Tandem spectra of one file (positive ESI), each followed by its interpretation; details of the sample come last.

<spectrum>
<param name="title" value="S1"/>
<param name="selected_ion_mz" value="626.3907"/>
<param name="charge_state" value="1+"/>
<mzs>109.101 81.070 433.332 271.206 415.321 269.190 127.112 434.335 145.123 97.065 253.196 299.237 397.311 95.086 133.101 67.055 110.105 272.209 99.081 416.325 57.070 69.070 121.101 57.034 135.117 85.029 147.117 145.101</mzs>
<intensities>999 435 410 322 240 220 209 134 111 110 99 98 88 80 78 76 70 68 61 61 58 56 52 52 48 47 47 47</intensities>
<label>"C8H13+" "C6H9+" "C27H45O4+ loss of C6H11NO6" "C19H27O+" "C27H43O3+" "C19H25O+" "C8H15O+" "" "C8H17O2+" "C6H9O+" "C19H25+" "C21H31O+" "C27H41O2+" "C7H11+" "C10H13+" "C5H7+" "" "" "C6H11O+" "" "C4H9+" "C5H9+" "C9H13+" "C3H5O+" "C10H15+" "C4H5O2+" "C11H15+" "C11H13+"</label>
</spectrum>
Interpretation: Ion C33H56NO10+, likely [M+NH4]+ of C33H52O10; structure open. Class: Steroids and steroid derivatives. RT 4.2 min.

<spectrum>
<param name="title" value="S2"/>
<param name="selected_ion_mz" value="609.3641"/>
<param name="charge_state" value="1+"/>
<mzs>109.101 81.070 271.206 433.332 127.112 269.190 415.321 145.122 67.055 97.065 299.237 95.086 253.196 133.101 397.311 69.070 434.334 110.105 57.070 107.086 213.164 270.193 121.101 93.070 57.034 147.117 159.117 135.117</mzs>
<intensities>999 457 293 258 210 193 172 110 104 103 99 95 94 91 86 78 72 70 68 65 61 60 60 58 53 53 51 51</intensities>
<label>"C8H13+" "C6H9+" "C19H27O+" "C27H45O4+ loss of C6H8O6" "C8H15O+" "C19H25O+" "C27H43O3+ loss of C6H10O7" "C8H17O2+" "C5H7+" "C6H9O+" "C21H31O+" "C7H11+" "C19H25+" "C10H13+" "C27H41O2+" "C5H9+" "" "" "C4H9+" "C8H11+" "C16H21+" "" "C9H13+" "C7H9+" "C3H5O+" "C11H15+" "C12H15+" "C10H15+"</label>
</spectrum>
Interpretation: Ion formula C33H53O10+; adduct and structure open. Class: Steroids and steroid derivatives. RT 4.2 min.

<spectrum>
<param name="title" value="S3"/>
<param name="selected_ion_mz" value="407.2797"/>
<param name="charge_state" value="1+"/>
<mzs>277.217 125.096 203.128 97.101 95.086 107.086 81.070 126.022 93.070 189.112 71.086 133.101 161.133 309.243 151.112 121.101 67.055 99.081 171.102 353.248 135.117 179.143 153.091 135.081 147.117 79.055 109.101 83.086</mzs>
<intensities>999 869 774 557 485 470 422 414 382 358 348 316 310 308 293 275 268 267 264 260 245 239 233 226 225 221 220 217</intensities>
<label>"C18H29O2+ loss of C6H10O3" "C8H13O+" "C10H19O4+" "C7H13+" "C7H11+" "C8H11+" "C6H9+" "" "C7H9+" "C9H17O4+" "C5H11+" "C10H13+" "C12H17+" "C19H33O3+ loss of C5H6O2" "C10H15O+" "C9H13+" "C5H7+" "C6H11O+" "C9H15O3+" "C24H33O2+ loss of 3 H2O" "C10H15+" "C12H19O+" "C9H13O2+" "C9H11O+" "C11H15+" "C6H7+" "C8H13+" "C6H11+"</label>
</spectrum>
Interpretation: Ion formula C24H39O5+; adduct and structure open. RT 4.2 min.

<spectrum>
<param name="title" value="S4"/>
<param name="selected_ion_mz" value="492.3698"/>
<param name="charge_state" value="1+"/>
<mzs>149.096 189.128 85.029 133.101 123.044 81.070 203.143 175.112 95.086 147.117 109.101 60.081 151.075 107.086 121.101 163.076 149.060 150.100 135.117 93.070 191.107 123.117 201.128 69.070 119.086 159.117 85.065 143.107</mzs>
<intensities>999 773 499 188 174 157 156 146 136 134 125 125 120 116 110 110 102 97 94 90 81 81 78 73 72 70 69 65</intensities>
<label>"C10H13O+" "C13H17O+" "C4H5O2+" "C10H13+" "C7H7O2+" "C6H9+" "C14H19O+" "C12H15O+" "C7H11+" "C11H15+" "C8H13+" "C3H10N+" "C9H11O2+" "C8H11+" "C9H13+" "C10H11O2+" "C9H9O2+" "" "C10H15+" "C7H9+" "C12H15O2+" "C9H15+" "C14H17O+" "C5H9+" "C9H11+" "C12H15+" "C5H9O+" "C8H15O2+"</label>
</spectrum>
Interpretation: [M+H]+ of CAR 22:4;O, C29H49NO5 (rule-based lipid annotation). The places of the oxygens and of any double bond are not determined. RT 4.2 min.

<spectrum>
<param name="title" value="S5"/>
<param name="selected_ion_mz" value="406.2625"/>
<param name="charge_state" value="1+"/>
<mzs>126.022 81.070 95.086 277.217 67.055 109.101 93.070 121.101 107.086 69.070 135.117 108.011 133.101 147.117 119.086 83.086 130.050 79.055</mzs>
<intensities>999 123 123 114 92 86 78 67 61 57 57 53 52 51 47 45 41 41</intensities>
<label>"C2H8NO3S+" "C6H9+" "C7H11+" "C18H29O2+ loss of C2H11NO3S" "C5H7+" "C8H13+" "C7H9+" "C9H13+" "C8H11+" "C5H9+" "C10H15+" "C2H6NO2S+" "C10H13+" "C11H15+" "C9H11+" "C6H11+" "C5H8NO3+" "C6H7+"</label>
</spectrum>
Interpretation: Ion C20H40NO5S+, likely [M+H]+ of C20H39NO5S; structure open. Class: Fatty Acyls. RT 4.3 min.

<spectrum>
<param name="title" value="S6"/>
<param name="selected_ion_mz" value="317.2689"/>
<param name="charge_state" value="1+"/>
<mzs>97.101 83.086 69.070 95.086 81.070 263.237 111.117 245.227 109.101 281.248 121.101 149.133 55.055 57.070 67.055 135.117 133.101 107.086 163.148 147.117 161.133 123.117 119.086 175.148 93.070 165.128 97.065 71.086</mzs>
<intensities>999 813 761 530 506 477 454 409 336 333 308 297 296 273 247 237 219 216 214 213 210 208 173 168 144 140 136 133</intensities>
<label>"C7H13+" "C6H11+" "" "C7H11+" "C6H9+" "C18H31O+ loss of 3 H2O" "C8H15+" "C18H29+ loss of H8O4" "C8H13+" "C18H33O2+ loss of 2 H2O" "C9H13+ loss of C9H24O4" "C11H17+ loss of C7H20O4" "" "" "" "C10H15+ loss of C8H22O4" "C10H13+ loss of C8H24O4" "C8H11+" "C12H19+ loss of C6H18O4" "C11H15+ loss of C7H22O4" "C12H17+ loss of C6H20O4" "C9H15+ loss of C9H22O4" "C9H11+ loss of C9H26O4" "" "C7H9+" "C11H17O+ loss of C7H20O3" "C6H9O+" ""</label>
</spectrum>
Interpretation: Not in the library, but it fragments like 8-hydroxy-8-(3-octyloxiran-2-yl)octanoic acid (CCCCCCCCC1OC1C(O)CCCCCCC(=O)O) offset by +2.0157 = +H2. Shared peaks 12, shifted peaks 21. That gives C18H36O4 ([M+H]+). Treat the relationship as a lead only. RT 4.3 min.

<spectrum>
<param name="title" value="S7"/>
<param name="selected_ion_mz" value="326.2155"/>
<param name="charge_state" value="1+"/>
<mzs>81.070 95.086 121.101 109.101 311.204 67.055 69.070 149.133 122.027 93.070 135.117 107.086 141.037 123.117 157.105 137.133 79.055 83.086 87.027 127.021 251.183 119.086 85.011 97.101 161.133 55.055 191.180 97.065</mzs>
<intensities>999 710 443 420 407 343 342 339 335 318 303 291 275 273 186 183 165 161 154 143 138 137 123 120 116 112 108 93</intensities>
<label>"C6H9+" "C7H11+" "C9H13+" "C8H13+" "" "C5H7+" "C5H9+" "C11H17+ loss of C7H15NO2S" "C3H8NO2S+" "C7H9+" "C10H15+ loss of C8H17NO2S" "C8H11+" "C7H9OS+ loss of C11H23NO" "C9H15+" "C9H17S+ loss of C9H15NO2" "C10H17+ loss of C8H15NO2S" "C6H7+" "C6H11+" "C4H7S+" "C6H7OS+ loss of C12H25NO" "C16H27S+ loss of C2H5NO2" "C9H11+" "C4H5S+" "C7H13+" "C12H17+ loss of C6H15NO2S" "C4H7+" "C14H23+ loss of C4H9NO2S" "C6H9O+"</label>
</spectrum>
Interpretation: Ion C18H32NO2S+, likely [M+H]+ of C18H31NO2S; structure open. RT 4.4 min.
Candidates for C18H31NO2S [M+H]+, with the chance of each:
S-farnesylcysteine, CC(C)=CCCC(C)=CCCC(C)=CCSCC(N)C(=O)O (0.21)
CC(C)=CCCC(C)=CCCC(C)=CCNC(CS)C(=O)O (0.05)
something else (0.74)

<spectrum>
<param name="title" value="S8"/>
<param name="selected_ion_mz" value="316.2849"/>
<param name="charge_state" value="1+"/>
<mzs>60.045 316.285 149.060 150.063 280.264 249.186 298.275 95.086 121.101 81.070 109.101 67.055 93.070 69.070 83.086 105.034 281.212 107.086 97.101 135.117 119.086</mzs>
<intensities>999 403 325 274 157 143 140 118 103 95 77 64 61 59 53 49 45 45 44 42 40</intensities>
<label>"C2H6NO+" "precursor" "" "" "C18H34NO+ loss of 2 H2O" "" "C18H36NO2+ loss of H2O" "C7H11+" "C9H13+ loss of C9H25NO3" "C6H9+" "C8H13+" "C5H7+" "C7H9+" "C5H9+" "C6H11+" "" "" "C8H11+" "C7H13+" "C10H15+ loss of C8H23NO3" "C9H11+ loss of C9H27NO3"</label>
</spectrum>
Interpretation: Ion C18H38NO3+, likely [M+H]+ of C18H37NO3; structure open. RT 4.4 min.

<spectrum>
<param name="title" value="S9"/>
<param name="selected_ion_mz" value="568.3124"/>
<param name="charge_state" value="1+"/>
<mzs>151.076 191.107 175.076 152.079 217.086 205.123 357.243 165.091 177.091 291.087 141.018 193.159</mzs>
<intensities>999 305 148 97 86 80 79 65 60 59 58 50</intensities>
<label>"C9H11O2+" "C12H15O2+" "C11H11O2+" "" "C13H13O3+" "C13H17O2+" "C23H33O3+" "C10H13O2+" "C11H13O2+" "C15H15O6+" "C6H5O4+" "C13H21O+"</label>
</spectrum>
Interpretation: Ion C29H46NO10+, likely [M+NH4]+ of C29H42O10; structure open. RT 4.4 min.

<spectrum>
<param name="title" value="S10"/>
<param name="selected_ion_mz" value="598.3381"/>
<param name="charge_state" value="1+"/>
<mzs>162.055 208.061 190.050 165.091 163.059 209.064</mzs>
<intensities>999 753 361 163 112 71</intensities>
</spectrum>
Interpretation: Unassigned. RT 4.4 min.

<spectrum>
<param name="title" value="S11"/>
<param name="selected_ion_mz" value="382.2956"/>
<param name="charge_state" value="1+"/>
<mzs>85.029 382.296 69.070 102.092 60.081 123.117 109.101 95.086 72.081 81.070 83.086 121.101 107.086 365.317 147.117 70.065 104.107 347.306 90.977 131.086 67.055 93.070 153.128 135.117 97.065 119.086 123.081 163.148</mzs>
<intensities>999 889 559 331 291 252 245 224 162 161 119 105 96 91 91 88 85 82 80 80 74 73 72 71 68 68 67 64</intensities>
<label>"C4H5O2+" "precursor" "C5H9+" "C5H12NO+" "C3H10N+" "C9H15+" "C8H13+" "C7H11+" "C4H10N+" "C6H9+" "C6H11+" "C9H13+" "C8H11+" "" "C11H15+" "C4H8N+" "C5H14NO+" "" "" "C10H11+" "C5H7+" "C7H9+" "C10H17O+" "C10H15+" "C6H9O+" "C9H11+" "C8H11O+" "C12H19+"</label>
</spectrum>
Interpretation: Ion formula C22H40NO4+; adduct and structure open. RT 4.4 min.

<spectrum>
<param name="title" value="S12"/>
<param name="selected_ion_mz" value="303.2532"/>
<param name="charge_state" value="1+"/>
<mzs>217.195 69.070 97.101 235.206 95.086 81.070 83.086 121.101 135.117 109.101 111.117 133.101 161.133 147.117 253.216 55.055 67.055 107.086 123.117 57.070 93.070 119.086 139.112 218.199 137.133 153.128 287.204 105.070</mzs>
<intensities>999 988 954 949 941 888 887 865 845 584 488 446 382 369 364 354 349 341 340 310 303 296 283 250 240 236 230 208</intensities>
<label>"C16H25+ loss of CH10O4" "C5H9+" "C7H13+" "C16H27O+ loss of CH8O3" "C7H11+" "C6H9+" "C6H11+" "C9H13+ loss of C8H22O4" "C10H15+ loss of C7H20O4" "C8H13+ loss of C9H22O4" "C8H15+ loss of C9H20O4" "C10H13+ loss of C7H22O4" "C12H17+ loss of C5H18O4" "C11H15+ loss of C6H20O4" "C16H29O2+ loss of CH6O2" "C4H7+" "C5H7+" "C8H11+ loss of C9H24O4" "C9H15+ loss of C8H20O4" "C4H9+" "C7H9+" "C9H11+ loss of C8H24O4" "C9H15O+ loss of C8H20O3" "" "C10H17+ loss of C7H18O4" "C10H17O+ loss of C7H18O3" "" "C8H9+ loss of C9H26O4"</label>
</spectrum>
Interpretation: Ion C17H35O4+, likely [M+H]+ of C17H34O4; structure open. Class: Fatty Acyls. RT 4.4 min.
Candidates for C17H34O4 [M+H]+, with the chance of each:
methyl 10,16-dihydroxyhexadecanoate, COC(=O)CCCCCCCCC(O)CCCCCCO (0.28)
methyl 9,16-dihydroxyhexadecanoate, COC(=O)CCCCCCCC(O)CCCCCCCO (0.14)
methyl 7,16-dihydroxyhexadecanoate, COC(=O)CCCCCC(O)CCCCCCCCCO (0.04)
methyl 8,16-dihydroxyhexadecanoate, COC(=O)CCCCCCC(O)CCCCCCCCO (0.03)
something else (0.51)

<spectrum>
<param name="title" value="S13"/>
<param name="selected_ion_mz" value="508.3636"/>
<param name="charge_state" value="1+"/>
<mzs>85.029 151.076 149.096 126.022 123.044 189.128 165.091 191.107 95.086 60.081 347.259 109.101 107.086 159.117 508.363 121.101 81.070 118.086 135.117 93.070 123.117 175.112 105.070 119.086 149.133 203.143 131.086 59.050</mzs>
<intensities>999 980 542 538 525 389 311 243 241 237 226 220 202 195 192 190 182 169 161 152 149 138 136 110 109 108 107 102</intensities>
<label>"C4H5O2+" "C9H11O2+" "C10H13O+" "" "C7H7O2+" "C13H17O+" "C10H13O2+" "C12H15O2+" "C7H11+" "C3H10N+" "C22H35O3+ loss of C7H15NO3" "C8H13+" "C8H11+" "C12H15+" "precursor" "C9H13+" "C6H9+" "C5H12NO2+" "C10H15+" "C7H9+" "C9H15+" "C12H15O+" "C8H9+" "C9H11+" "C11H17+" "C14H19O+" "C10H11+" "C3H7O+"</label>
</spectrum>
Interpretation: [M+H]+ of CAR 22:4;O2, C29H49NO6 (rule-based lipid annotation). RT 4.5 min.

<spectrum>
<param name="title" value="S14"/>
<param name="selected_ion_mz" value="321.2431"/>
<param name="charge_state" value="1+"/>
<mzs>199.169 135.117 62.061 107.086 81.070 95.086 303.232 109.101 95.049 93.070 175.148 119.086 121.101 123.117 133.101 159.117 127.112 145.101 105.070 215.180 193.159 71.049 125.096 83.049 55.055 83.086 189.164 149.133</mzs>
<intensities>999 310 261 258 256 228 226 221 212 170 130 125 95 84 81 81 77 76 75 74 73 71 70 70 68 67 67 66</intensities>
<label>"C12H23O2+ loss of C8H10O" "C10H15+ loss of C10H18O3" "" "C8H11+" "C6H9+" "C7H11+" "C20H31O2+ loss of H2O" "C8H13+" "C6H7O+" "C7H9+" "C13H19+ loss of C7H14O3" "C9H11+" "C9H13+" "C9H15+ loss of C11H18O3" "C10H13+ loss of C10H20O3" "C12H15+ loss of C8H18O3" "C8H15O+ loss of C12H18O2" "C11H13+ loss of C9H20O3" "C8H9+" "C16H23+ loss of C4H10O3" "C13H21O+ loss of C7H12O2" "C4H7O+" "C8H13O+ loss of C12H20O2" "C5H7O+" "C4H7+" "C6H11+" "C14H21+ loss of C6H12O3" "C11H17+ loss of C9H16O3"</label>
</spectrum>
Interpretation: Ion formula C20H33O3+; adduct and structure open. RT 4.5 min.

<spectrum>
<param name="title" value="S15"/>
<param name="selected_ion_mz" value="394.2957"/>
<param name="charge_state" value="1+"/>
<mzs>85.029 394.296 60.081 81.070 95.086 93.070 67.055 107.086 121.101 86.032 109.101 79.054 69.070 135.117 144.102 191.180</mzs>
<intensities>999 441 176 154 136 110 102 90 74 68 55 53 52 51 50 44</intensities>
<label>"C4H5O2+" "precursor" "C3H10N+" "C6H9+" "C7H11+" "C7H9+" "C5H7+" "C8H11+" "C9H13+" "" "C8H13+" "C6H7+" "C5H9+" "C10H15+" "C7H14NO2+" "C14H23+"</label>
</spectrum>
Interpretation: Ion formula C23H40NO4+; adduct and structure open. Class: Fatty Acyls. RT 4.6 min.

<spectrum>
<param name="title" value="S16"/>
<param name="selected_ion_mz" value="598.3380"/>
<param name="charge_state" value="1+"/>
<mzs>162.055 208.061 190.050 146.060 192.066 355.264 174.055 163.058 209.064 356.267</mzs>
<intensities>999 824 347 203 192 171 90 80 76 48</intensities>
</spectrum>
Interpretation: Unassigned. RT 4.6 min.

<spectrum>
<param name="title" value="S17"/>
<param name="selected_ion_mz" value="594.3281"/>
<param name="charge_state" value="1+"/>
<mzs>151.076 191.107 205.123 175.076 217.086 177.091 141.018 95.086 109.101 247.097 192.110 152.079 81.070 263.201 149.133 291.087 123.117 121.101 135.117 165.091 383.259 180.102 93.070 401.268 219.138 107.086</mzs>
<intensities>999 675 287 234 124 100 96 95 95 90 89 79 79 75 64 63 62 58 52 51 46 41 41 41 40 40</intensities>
<label>"C9H11O2+" "C12H15O2+" "C13H17O2+" "C11H11O2+" "C13H13O3+" "C11H13O2+" "C6H5O4+" "C7H11+" "C8H13+" "C14H15O4+" "" "" "C6H9+" "C17H27O2+" "C11H17+" "C15H15O6+" "C9H15+" "C9H13+" "C10H15+" "C10H13O2+" "C25H35O3+" "C10H14NO2+" "C7H9+" "C25H37O4+ loss of C6H11NO6" "C14H19O2+" "C8H11+"</label>
</spectrum>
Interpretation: Ion C31H48NO10+, likely [M+NH4]+ of C31H44O10; structure open. RT 4.6 min.

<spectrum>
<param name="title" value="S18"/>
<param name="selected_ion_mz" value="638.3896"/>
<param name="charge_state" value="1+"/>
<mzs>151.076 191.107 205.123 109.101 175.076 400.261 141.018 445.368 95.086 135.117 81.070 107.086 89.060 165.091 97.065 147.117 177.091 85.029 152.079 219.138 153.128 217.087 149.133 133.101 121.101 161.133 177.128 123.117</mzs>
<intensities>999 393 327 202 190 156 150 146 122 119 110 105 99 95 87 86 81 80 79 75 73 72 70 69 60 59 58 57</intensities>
<label>"C9H11O2+" "C12H15O2+" "C13H17O2+" "C8H13+" "C11H11O2+" "C25H36O4+•" "C6H5O4+" "C29H49O3+ loss of C5H7NO7" "C7H11+" "C10H15+" "C6H9+" "C8H11+" "" "C10H13O2+" "C6H9O+" "C11H15+" "C11H13O2+" "C4H5O2+" "" "C14H19O2+" "C10H17O+" "C13H13O3+" "C11H17+" "C10H13+" "C9H13+" "C12H17+" "C12H17O+" "C9H15+"</label>
</spectrum>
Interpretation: Ion C34H56NO10+, likely [M+NH4]+ of C34H52O10; structure open. Class: Prenol lipids. RT 4.6 min.

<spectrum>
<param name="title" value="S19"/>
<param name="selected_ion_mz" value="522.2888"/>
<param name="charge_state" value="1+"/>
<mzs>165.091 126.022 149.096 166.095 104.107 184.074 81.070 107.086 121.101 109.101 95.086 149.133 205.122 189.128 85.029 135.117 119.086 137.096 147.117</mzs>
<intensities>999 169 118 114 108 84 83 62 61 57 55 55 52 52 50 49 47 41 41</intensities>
<label>"C10H13O2+" "C2H8NO3S+" "C10H13O+" "" "C5H14NO+" "" "C6H9+" "C8H11+" "C9H13+" "C8H13+" "C7H11+" "C11H17+" "C13H17O2+" "C13H17O+" "C4H5O2+" "C10H15+" "C9H11+" "C9H13O+" "C11H15+"</label>
</spectrum>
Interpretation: Ion formula C28H44NO6S+; adduct and structure open. RT 4.7 min.

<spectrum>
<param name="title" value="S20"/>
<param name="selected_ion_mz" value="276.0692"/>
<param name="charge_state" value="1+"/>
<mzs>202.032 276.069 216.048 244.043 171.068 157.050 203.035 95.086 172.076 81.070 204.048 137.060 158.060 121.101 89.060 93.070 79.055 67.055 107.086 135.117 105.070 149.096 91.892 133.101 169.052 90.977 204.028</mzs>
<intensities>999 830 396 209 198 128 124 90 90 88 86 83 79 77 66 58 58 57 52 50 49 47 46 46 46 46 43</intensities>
<label>"C11H8NOS+ loss of C3H6O2" "precursor" "C12H10NOS+ loss of C2H4O2" "C13H10NO2S+ loss of CH4O" "C11H9NO+•" "" "" "" "C11H10NO+ loss of C3H4O2S" "C6H9+ loss of C8H5NO3S" "C11H10NOS+ loss of C3H4O2" "C8H9O2+ loss of C6H5NOS" "C10H8NO+ loss of C4H6O2S" "" "" "C7H9+ loss of C7H5NO3S" "C6H7+ loss of C8H7NO3S" "C5H7+" "C8H11+ loss of C6H3NO3S" "" "C8H9+ loss of C6H5NO3S" "" "" "" "" "" ""</label>
</spectrum>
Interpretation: Ion formula C14H14NO3S+; adduct and structure open. RT 4.9 min.

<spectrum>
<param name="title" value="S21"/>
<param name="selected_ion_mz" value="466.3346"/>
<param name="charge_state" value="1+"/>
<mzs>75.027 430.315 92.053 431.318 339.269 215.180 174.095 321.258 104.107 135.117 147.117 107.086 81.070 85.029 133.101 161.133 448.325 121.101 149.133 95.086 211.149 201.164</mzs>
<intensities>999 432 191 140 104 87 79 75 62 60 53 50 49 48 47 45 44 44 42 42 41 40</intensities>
<label>"C3H7S+" "C27H44NOS+ loss of 2 H2O" "C3H10NS+" "" "C24H35O+ loss of C3H13NO2S" "C16H23+" "C8H16NOS+" "C24H33+ loss of C3H15NO3S" "C5H14NO+" "C10H15+" "C11H15+" "C8H11+" "C6H9+" "C4H5O2+" "C10H13+" "C12H17+" "C27H46NO2S+ loss of H2O" "C9H13+" "C11H17+" "C7H11+" "C16H19+" "C15H21+"</label>
</spectrum>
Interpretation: Ion C27H48NO3S+, likely [M+H]+ of C27H47NO3S; structure open. Class: Steroids and steroid derivatives. RT 4.9 min.
Candidates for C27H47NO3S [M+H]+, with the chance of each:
CSCCNC(=O)CCC(C)C1CCC2C3CCC4CC(O)CCC4(C)C3CC(O)C12C (0.16)
CSCCNC(=O)CCC(C)C1CCC2C3C(O)CC4CC(O)CCC4(C)C3CCC12C (0.11)
CSCCNC(=O)CCC(C)C1CCC2C3CC(O)C4CC(O)CCC4(C)C3CCC12C (in silico) (0.03)
something else (0.70)

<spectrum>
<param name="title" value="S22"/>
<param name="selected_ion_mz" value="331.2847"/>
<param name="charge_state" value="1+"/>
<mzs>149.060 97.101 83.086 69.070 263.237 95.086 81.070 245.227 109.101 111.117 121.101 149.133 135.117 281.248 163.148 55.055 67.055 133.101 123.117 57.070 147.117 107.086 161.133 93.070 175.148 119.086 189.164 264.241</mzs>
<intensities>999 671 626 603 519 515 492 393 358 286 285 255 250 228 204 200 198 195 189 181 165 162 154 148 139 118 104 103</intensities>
<label>"" "C7H13+" "C6H11+" "C5H9+" "C18H31O+ loss of CH8O3" "C7H11+" "C6H9+" "" "C8H13+" "C8H15+" "C9H13+" "C11H17+ loss of C8H22O4" "C10H15+ loss of C9H24O4" "C18H33O2+ loss of CH6O2" "C12H19+ loss of C7H20O4" "C4H7+" "C5H7+" "" "C9H15+" "C4H9+" "" "C8H11+" "" "C7H9+" "" "" "" ""</label>
</spectrum>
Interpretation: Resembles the [M+H]+ spectrum of Methyl 12-hydroxyoctadecanoate (CCCCCCC(O)CCCCCCCCCCC(=O)OC, m/z 315.2894); the precursor differs by +O. (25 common, 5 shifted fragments) Formula C19H38O4, [M+H]+. The scaffold is a hypothesis. RT 5.0 min.

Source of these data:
Organism: Mus musculus
Instrument: Q Exactive
Preparation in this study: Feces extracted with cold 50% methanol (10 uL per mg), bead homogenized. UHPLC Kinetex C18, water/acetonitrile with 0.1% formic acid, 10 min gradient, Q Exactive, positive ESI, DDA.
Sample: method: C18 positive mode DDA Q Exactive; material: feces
Project: Maternal Infant Mouse Antibiotics
Tags: antibiotics, milk
